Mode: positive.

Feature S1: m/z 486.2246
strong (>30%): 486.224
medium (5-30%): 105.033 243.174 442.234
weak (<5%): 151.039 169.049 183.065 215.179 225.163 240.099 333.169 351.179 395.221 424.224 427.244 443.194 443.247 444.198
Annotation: Likely formula C28H33NO5 ([M+Na]+, ion C28H33NNaO5+). Elutes at 5.9 min.
Peak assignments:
  486.224 C28H33NNaO5+ (precursor)
  442.234 C27H33NNaO3+ loss of CO2
  424.224 C27H31NNaO2+ loss of CH2O3
  395.221 C25H31O4+ loss of C3H2NNaO
  351.179 C20H26NNaO3+•
  333.169 C19H25O5+ loss of C9H8NNa
  243.174 C17H23O+
  240.099 C13H15NNaO2+
  225.163 C17H21+
  215.179 C16H23+
  183.065 C9H11O4+
  169.049 C8H9O4+
  151.039 C8H7O3+
  105.033 C7H5O+

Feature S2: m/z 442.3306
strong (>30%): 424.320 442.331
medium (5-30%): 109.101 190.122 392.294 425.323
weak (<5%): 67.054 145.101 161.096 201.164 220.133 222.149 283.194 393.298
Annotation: Likely formula C28H43NO3 ([M+H]+, ion C28H44NO3+). Elutes at 5.9 min.
Peak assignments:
  442.331 C28H44NO3+ (precursor)
  424.320 C28H42NO2+ loss of H2O
  392.294 C27H38NO+ loss of CH6O2
  222.149 C13H20NO2+
  220.133 C13H18NO2+
  201.164 C15H21+
  190.122 C12H16NO+
  161.096 C11H13O+
  145.101 C11H13+
  109.101 C8H13+
  67.054 C5H7+

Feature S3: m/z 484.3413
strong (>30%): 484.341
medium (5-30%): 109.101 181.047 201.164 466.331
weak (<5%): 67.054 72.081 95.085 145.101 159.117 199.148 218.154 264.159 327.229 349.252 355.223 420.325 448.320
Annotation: The ion is C30H46NO4+. Elutes at 6.0 min.
Peak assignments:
  484.341 C30H46NO4+ (precursor)
  466.331 C30H44NO3+ loss of H2O
  448.320 C30H42NO2+ loss of 2 H2O
  420.325 C29H42NO+ loss of CH2O2 + H2O
  349.252 C25H33O+ loss of C5H13NO3
  264.159 C15H22NO3+
  218.154 C14H20NO+
  201.164 C15H21+
  199.148 C15H19+
  159.117 C12H15+
  145.101 C11H13+
  109.101 C8H13+
  95.085 C7H11+
  72.081 C4H10N+
  67.054 C5H7+

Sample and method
Organism or sample type: Alternaria
MS platform: Q Exactive
Run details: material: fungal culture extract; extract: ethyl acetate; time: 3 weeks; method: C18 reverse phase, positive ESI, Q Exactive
Study: Chemical and Genetic Fungal Diversity
Repository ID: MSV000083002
